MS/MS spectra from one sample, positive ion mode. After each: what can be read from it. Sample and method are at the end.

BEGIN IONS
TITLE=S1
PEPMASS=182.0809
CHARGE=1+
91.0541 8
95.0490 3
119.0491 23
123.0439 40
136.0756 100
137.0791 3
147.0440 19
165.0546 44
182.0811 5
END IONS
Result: [M+H]+, C9H11NO3, NC(Cc1ccc(O)cc1)C(=O)O, Tyrosine [level 2]. RT 0.9 min. CE 30.
Peaks: m/z 182.0811 precursor | m/z 165.0546 C9H9O3+ loss of NH3 | m/z 147.0440 C9H7O2+ loss of H2O + NH3 | m/z 136.0756 C8H10NO+ loss of CH2O2 | m/z 123.0439 C7H7O2+ loss of C2H5NO | m/z 119.0491 C8H7O+ loss of CH5NO2 | m/z 95.0490 C6H7O+ loss of C3H5NO2 | m/z 91.0541 C7H7+ loss of C2H5NO3

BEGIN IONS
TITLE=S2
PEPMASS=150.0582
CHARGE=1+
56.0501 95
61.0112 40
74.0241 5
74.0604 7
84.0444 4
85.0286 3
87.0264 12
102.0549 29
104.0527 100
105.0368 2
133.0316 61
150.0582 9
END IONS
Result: Neutral formula C5H11NO2S ([M+H]+); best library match Methionine, SMILES CSCCC(N)C(=O)O. RT 0.9 min. CE 30.
Peaks: m/z 150.0582 precursor | m/z 133.0316 C5H9O2S+ loss of NH3 | m/z 105.0368 C4H9OS+ loss of CH3NO | m/z 104.0527 C4H10NS+ loss of CH2O2 | m/z 102.0549 C4H8NO2+ loss of CH4S | m/z 87.0264 C4H7S+ loss of CH5NO2 | m/z 85.0286 C4H5O2+ loss of CH7NS | m/z 84.0444 C4H6NO+ loss of CH6OS | m/z 74.0604 C3H8NO+ loss of C2H4OS | m/z 74.0241 C2H4NO2+ loss of C3H8S | m/z 61.0112 C2H5S+ loss of C3H7NO2 | m/z 56.0501 C3H6N+ loss of C2H6O2S

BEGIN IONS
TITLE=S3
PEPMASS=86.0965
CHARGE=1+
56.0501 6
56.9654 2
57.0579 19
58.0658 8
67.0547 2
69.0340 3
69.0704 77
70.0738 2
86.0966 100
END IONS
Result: Composition C5H12N+; not identified further. May be an in-source fragment. Estimated probability 1.00. RT 0.9 min. CE 30.
Peaks: m/z 86.0966 precursor | m/z 69.0704 C5H9+ loss of NH3 | m/z 58.0658 C3H8N+ loss of C2H4 | m/z 56.0501 C3H6N+ loss of C2H6

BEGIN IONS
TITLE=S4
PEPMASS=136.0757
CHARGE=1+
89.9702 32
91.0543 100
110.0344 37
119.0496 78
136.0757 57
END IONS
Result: Composition C8H10NO+; not identified further. May be an in-source fragment. Estimated probability 1.00. RT 0.9 min. CE 30.
Peaks: m/z 136.0757 precursor | m/z 119.0496 C8H7O+ loss of NH3 | m/z 91.0543 C7H7+ loss of CH3NO

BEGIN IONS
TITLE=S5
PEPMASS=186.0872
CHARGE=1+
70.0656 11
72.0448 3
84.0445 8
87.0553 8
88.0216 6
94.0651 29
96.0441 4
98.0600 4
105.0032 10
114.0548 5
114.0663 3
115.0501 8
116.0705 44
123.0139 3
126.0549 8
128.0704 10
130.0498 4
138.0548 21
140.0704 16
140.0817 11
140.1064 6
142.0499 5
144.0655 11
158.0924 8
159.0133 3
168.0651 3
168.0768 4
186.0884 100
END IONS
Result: Composition C7H12N3O3+; not identified further. Estimated probability 0.95. RT 0.9 min. CE 30.
Peaks: m/z 186.0884 precursor | m/z 168.0768 C7H10N3O2+ loss of H2O | m/z 158.0924 C6H12N3O2+ loss of CO | m/z 144.0655 C6H10NO3+ loss of CH2N2 | m/z 142.0499 C6H8NO3+ loss of CH4N2 | m/z 140.0817 C6H10N3O+ loss of CH2O2 | m/z 130.0498 C5H8NO3+ loss of C2H4N2 | m/z 128.0704 C6H10NO2+ loss of CH2N2O | m/z 126.0549 C6H8NO2+ loss of CH4N2O | m/z 116.0705 C5H10NO2+ loss of C2H2N2O | m/z 115.0501 C4H7N2O2+ loss of C3H5NO | m/z 114.0663 C4H8N3O+ loss of C3H4O2 | m/z 114.0548 C5H8NO2+ loss of C2H4N2O | m/z 98.0600 C5H8NO+ loss of C2H4N2O2 | m/z 96.0441 C5H6NO+ loss of C2H6N2O2 | m/z 94.0651 C6H8N+ loss of CH4N2O3 | m/z 87.0553 C3H7N2O+ loss of C4H5NO2 | m/z 84.0445 C4H6NO+ | m/z 72.0448 C3H6NO+ | m/z 70.0656 C4H8N+

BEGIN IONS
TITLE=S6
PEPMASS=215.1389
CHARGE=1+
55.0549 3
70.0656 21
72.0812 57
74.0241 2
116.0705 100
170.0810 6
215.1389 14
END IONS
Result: Neutral formula C10H18N2O3 ([M+H]+); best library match Valylproline, SMILES CC(C)C(N)C(=O)N1CCCC1C(=O)O. RT 0.9 min. CE 30.
Peaks: m/z 215.1389 precursor | m/z 170.0810 C8H12NO3+ loss of C2H7N | m/z 116.0705 C5H10NO2+ loss of C5H9NO | m/z 72.0812 C4H10N+ valine immonium | m/z 70.0656 C4H8N+ pyrrolinium (proline/pyrrolidine immonium) | m/z 55.0549 C4H7+

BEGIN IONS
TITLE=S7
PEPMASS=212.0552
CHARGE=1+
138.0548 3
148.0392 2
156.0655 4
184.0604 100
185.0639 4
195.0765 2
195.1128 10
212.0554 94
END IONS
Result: C9H10NO5+; most likely C9H9NO5 as [M+H]+. No structure assigned. Estimated probability 0.81. RT 0.9 min. CE 30.
Peaks: m/z 212.0554 precursor | m/z 184.0604 C8H10NO4+ loss of CO
Chance of each structure for C9H9NO5 [M+H]+: 22% 4-(2-hydroxyethyl)pyridine-2,6-dicarboxylic acid, O=C(O)c1cc(CCO)cc(C(=O)O)n1 | 11% O=C(O)c1ccc(CC(O)C(=O)O)cn1 (in silico) | 67% none of these

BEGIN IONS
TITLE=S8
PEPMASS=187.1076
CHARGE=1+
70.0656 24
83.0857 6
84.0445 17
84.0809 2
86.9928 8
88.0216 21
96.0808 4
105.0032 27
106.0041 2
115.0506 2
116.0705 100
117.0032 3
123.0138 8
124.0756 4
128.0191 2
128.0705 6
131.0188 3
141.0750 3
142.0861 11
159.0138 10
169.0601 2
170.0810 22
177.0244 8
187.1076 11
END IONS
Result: C8H15N2O3+; most likely C8H14N2O3 as [M+H]+. No structure assigned. Estimated probability 0.94. RT 0.9 min. CE 30.
Peaks: m/z 187.1076 precursor | m/z 170.0810 C8H12NO3+ loss of NH3 | m/z 142.0861 C7H12NO2+ loss of CH3NO | m/z 128.0705 C6H10NO2+ loss of C2H5NO | m/z 124.0756 C7H10NO+ loss of CH5NO2 | m/z 116.0705 C5H10NO2+ loss of C3H5NO | m/z 84.0445 C4H6NO+ | m/z 83.0857 C6H11+ | m/z 70.0656 C4H8N+
Chance of each structure for C8H14N2O3 [M+H]+: 41% Alanyl-proline, CC(N)C(=O)N1CCCC1C(=O)O | 13% 1-[2-(methylamino)acetyl]pyrrolidine-2-carboxylic acid, CNCC(=O)N1CCCC1C(=O)O | 46% none of these

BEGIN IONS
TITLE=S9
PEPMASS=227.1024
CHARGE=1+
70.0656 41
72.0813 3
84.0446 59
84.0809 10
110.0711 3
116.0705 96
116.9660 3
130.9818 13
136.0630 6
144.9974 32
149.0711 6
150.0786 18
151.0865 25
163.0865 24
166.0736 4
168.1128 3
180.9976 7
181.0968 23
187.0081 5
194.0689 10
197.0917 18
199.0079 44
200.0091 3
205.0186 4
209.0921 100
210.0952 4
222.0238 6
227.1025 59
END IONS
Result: C10H15N2O4+; most likely C10H14N2O4 as [M+H]+. No structure assigned. Likely class: Carboxylic acids and derivatives. Estimated probability 0.82. RT 0.9 min. CE 30.
Peaks: m/z 227.1025 precursor | m/z 209.0921 C10H13N2O3+ loss of H2O | m/z 197.0917 C9H13N2O3+ loss of CH2O | m/z 194.0689 C9H10N2O3+• | m/z 181.0968 C9H13N2O2+ loss of CH2O2 | m/z 163.0865 C9H11N2O+ loss of CH2O2 + H2O | m/z 151.0865 C8H11N2O+ loss of C2H4O3 | m/z 150.0786 C8H10N2O+• | m/z 149.0711 C8H9N2O+ loss of C2H6O3 | m/z 116.0705 C5H10NO2+ | m/z 84.0809 C5H10N+ | m/z 84.0446 C4H6NO+ | m/z 70.0656 C4H8N+

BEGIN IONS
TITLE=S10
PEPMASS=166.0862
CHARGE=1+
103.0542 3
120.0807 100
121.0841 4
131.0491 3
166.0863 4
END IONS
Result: Putatively Phenylalanine (C9H11NO2, [M+H]+): NC(Cc1ccccc1)C(=O)O. RT 0.9 min. CE 30.
Peaks: m/z 166.0863 precursor | m/z 131.0491 C9H7O+ loss of H2O + NH3 | m/z 120.0807 C8H10N+ loss of CH2O2 | m/z 103.0542 C8H7+ loss of CH5NO2

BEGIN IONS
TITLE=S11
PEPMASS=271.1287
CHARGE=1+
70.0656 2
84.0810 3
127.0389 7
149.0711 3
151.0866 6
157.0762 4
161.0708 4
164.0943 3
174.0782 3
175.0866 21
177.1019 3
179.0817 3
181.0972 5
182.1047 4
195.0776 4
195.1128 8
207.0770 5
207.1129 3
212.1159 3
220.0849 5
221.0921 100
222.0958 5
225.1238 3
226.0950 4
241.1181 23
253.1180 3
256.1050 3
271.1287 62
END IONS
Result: C12H19N2O5+; most likely C12H18N2O5 as [M+H]+. No structure assigned. Estimated probability 0.71. RT 1.0 min. CE 30.
Peaks: m/z 271.1287 precursor | m/z 241.1181 C11H17N2O4+ loss of CH2O | m/z 221.0921 C11H13N2O3+ loss of CH6O2 | m/z 207.0770 C10H11N2O3+ loss of C2H8O2 | m/z 195.1128 C10H15N2O2+ loss of C2H4O3 | m/z 181.0972 C9H13N2O2+ loss of C3H6O3 | m/z 175.0866 C10H11N2O+ loss of C2H8O4 | m/z 161.0708 C9H9N2O+ | m/z 157.0762 C10H9N2+ | m/z 151.0866 C8H11N2O+ | m/z 127.0389 C6H7O3+
Chance of each structure for C12H18N2O5 [M+H]+: 5% COC1=C(NCCO)C=C(CO)CC1=NCC(=O)O (in silico) | 5% COC1=C(N2CC2)CC(O)(CO)CC1=NCC(=O)O (in silico) | 4% CC=C(N=C1CC(O)(CO)CC(N)=C1OC)C(=O)O | 86% none of these

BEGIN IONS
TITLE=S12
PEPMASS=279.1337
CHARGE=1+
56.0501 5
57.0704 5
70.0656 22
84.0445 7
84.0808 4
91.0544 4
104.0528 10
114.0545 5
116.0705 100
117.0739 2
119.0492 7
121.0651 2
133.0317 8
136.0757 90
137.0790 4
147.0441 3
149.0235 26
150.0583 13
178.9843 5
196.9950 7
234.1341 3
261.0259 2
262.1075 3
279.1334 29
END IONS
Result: C14H19N2O4+; most likely C14H18N2O4 as [M+H]+. No structure assigned. Likely class: Carboxylic acids and derivatives. Estimated probability 0.96. RT 1.0 min. CE 30.
Peaks: m/z 279.1334 precursor | m/z 149.0235 C8H5O3+ | m/z 136.0757 C8H10NO+ | m/z 119.0492 C8H7O+ | m/z 116.0705 C5H10NO2+ | m/z 114.0545 C5H8NO2+ | m/z 91.0544 C7H7+ | m/z 84.0445 C4H6NO+ | m/z 70.0656 C4H8N+ | m/z 57.0704 C4H9+ | m/z 56.0501 C3H6N+
Chance of each structure for C14H18N2O4 [M+H]+: 30% tyrosyl-proline, NC(Cc1ccc(O)cc1)C(=O)N1CCCC1C(=O)O | 70% none of these

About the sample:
Instrument: Thermo Scientific Q Exactive Plus
